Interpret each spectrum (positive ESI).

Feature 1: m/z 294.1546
Tall: 70.066 [C4H8N+],72.081 [C4H10N+],73.029 [C3H5O2+],84.081 [C5H10N+],85.029 [C4H5O2+],86.097 [C5H12N+],97.029 [C5H5O2+],132.102 [C6H14NO2+],150.092 [C9H12NO+],196.097 [C10H14NO3+ (loss of C2H10O4)],209.129,230.103 [C10H16NO5+ (loss of C2H8O2)],230.139 [C11H20NO4+ (loss of CH2O2 + H2O)],248.114 [C10H18NO6+ (loss of C2H6O)],258.098,258.134 [C12H20NO5+ (loss of 2 H2O)],276.109,276.145 [C12H22NO6+ (loss of H2O)]
Likely formula C12H23NO7 ([M+H]+, ion C12H24NO7+). Confidence 0.98. tR 0.3 min.

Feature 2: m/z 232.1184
Tall: 70.066 [C4H8N+],72.081 [C4H10N+],84.081 [C5H10N+],86.097 [C5H12N+],116.071 [C5H10NO2+],126.091 [C7H12NO+],128.107 [C7H14NO+],134.081 [C5H12NO3+ (loss of C5H6O2)],196.097 [C10H14NO3+ (loss of 2 H2O)],200.092 [C9H14NO4+ (loss of CH4O)],214.108 [C10H16NO4+ (loss of H2O)] | Medium: 70.029 [C3H4NO+],100.076 [C5H10NO+],129.102,186.113 [C9H16NO3+ (loss of CH2O2)],213.123,214.142,232.118 [C10H18NO5+ precursor]
Likely formula C10H17NO5 ([M+H]+, ion C10H18NO5+). Likely class: Carboxylic acids and derivatives. Confidence 0.94. tR 0.5 min.

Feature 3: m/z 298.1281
Tall: 120.081 [C8H10N+],131.058,132.081 [C9H10N+],234.113 [C13H16NO3+ (loss of CH2O2 + H2O)],262.107 [C14H16NO4+ (loss of 2 H2O)],280.118 [C14H18NO5+ (loss of H2O)] | Medium: 91.054 [C7H7+],130.065 [C9H8N+],144.081 [C10H10N+],156.081 [C11H10N+],166.086 [C9H12NO2+],178.086 [C10H12NO2+],198.091 [C13H12NO+],216.102 [C13H14NO2+ (loss of CH6O4)],235.116,252.123 [C13H18NO4+ (loss of CH2O2)],263.111,281.121
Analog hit: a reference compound | O=CC(NC(Cc1ccccc1)C(=O)O)C(O)C(O)C(O)CO | [M+H]+ | delta -30.0106 | -CH2O. Likely C14H19NO6, observed as [M+H]+. The scaffold is a hypothesis. tR 0.5 min.

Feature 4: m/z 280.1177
Tall: 70.066 [C4H8N+],120.081 [C8H10N+],131.058,132.081 [C9H10N+],234.113 [C13H16NO3+ (loss of CH2O2)],262.107 [C14H16NO4+ (loss of H2O)],280.117 [C14H18NO5+ precursor] | Medium: 84.081 [C5H10N+],87.032,91.054 [C7H7+],130.065 [C9H8N+],144.081 [C10H10N+],156.081 [C11H10N+],198.092 [C13H12NO+ (loss of CH6O4)],216.102 [C13H14NO2+ (loss of CH2O2 + H2O)],235.116,243.142,261.152
Composition C14H18NO5+; not identified further. Likely class: Carboxylic acids and derivatives. Possibly formed in the source. Confidence 0.99. tR 0.5 min.

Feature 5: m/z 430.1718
Tall: 234.113 [C13H16NO3+],280.118 [C14H18NO5+] | Medium: 57.034 [C3H5O+],70.066 [C4H8N+],73.029 [C3H5O2+],120.081 [C8H10N+],131.058,132.081 [C9H10N+],166.087 [C9H12NO2+],215.139,244.098,252.123 [C13H18NO4+],262.108 [C14H16NO4+],281.121,412.161 [C19H26NO9+ (loss of H2O)] | Short: 86.097 [C5H12N+],216.102 [C13H14NO2+],235.116
Likely formula C19H27NO10 ([M+H]+, ion C19H28NO10+). Likely class: Carboxylic acids and derivatives. Confidence 0.98. tR 0.7 min.

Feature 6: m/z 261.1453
Tall: 84.045 [C4H6NO+],86.097 [C5H12N+],101.071 [C4H9N2O+],132.102 [C6H14NO2+],197.129 [C10H17N2O2+ (loss of CH2O2 + H2O)],243.134 [C11H19N2O4+ (loss of H2O)] | Medium: 70.066 [C4H8N+],84.081 [C5H10N+],102.055 [C4H8NO2+],129.066 [C5H9N2O2+],133.106,141.066 [C6H9N2O2+],198.132,225.125 [C11H17N2O3+ (loss of 2 H2O)],244.137 | Short: 87.100,214.144,216.123 [C10H18NO4+ (loss of CH3NO)]
Likely formula C11H20N2O5 ([M+H]+, ion C11H21N2O5+). Likely class: Carboxylic acids and derivatives. Confidence 0.97. tR 0.7 min.
Candidates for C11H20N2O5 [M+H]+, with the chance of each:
glutamylisoleucine, CCC(C)C(NC(=O)C(N)CCC(=O)O)C(=O)O: 0.43
Glu-Leu, CC(C)CC(NC(=O)C(N)CCC(=O)O)C(=O)O: 0.03
gamma-Glu-Ile, CCC(C)C(NC(=O)CCC(N)C(=O)O)C(=O)O: 0.03
not listed: 0.51

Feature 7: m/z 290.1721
Tall: 84.081 [C5H10N+],86.060 [C4H8NO+],86.097 [C5H12N+],131.082 [C5H11N2O2+],132.102 [C6H14NO2+],159.077 [C6H11N2O3+] | Medium: 60.045 [C2H6NO+],70.066 [C4H8N+],72.081 [C4H10N+],74.060 [C3H8NO+],105.070 [C8H9+],113.071 [C5H9N2O+],120.081 [C8H10N+],132.066 [C5H10NO3+],254.176,272.161 [C12H22N3O4+ (loss of H2O)] | Short: 87.055 [C3H7N2O+],219.134 [C9H19N2O4+ (loss of C3H5NO)]
Likely formula C12H23N3O5 ([M+H]+, ion C12H24N3O5+). Likely class: Carboxylic acids and derivatives. Confidence 0.96. tR 0.8 min.
Candidates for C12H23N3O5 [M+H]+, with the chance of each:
Gly-Thr-Leu, CC(C)CC(NC(=O)C(NC(=O)CN)C(C)O)C(=O)O: 0.14
Gly-Thr-Ile, CCC(C)C(NC(=O)C(NC(=O)CN)C(C)O)C(=O)O: 0.03
not listed: 0.83

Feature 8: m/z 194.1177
Tall: 89.060,135.044 [C8H7O2+ (loss of C3H9N)],194.118 [C11H16NO2+ precursor] | Medium: 58.066 [C3H8N+],70.066 [C4H8N+],124.043,125.071,133.086,145.029,177.055 | Short: 84.081 [C5H10N+],86.097 [C5H12N+],120.044 [C7H6NO+ (loss of C4H10O)],136.048,149.012,149.060 [C9H9O2+ (loss of C2H7N)],153.055,170.973
Composition C11H16NO2+; not identified further. Confidence 0.93. tR 0.9 min.
Candidates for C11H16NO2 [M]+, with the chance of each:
(4-carboxyphenyl)methyl-trimethylazanium, C[N+](C)(C)Cc1ccc(C(=O)O)cc1: 0.10
not listed: 0.90

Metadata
Species: Mus musculus
Mass spectrometer: Q Exactive
Preparation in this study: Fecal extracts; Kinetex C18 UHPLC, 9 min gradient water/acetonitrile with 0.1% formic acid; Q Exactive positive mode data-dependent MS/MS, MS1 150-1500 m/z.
Strain: C57BL/6N
Material: feces
Method: C18 UHPLC, Q Exactive, positive mode
Title: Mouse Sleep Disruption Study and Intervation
Keywords: Sleep Disruption
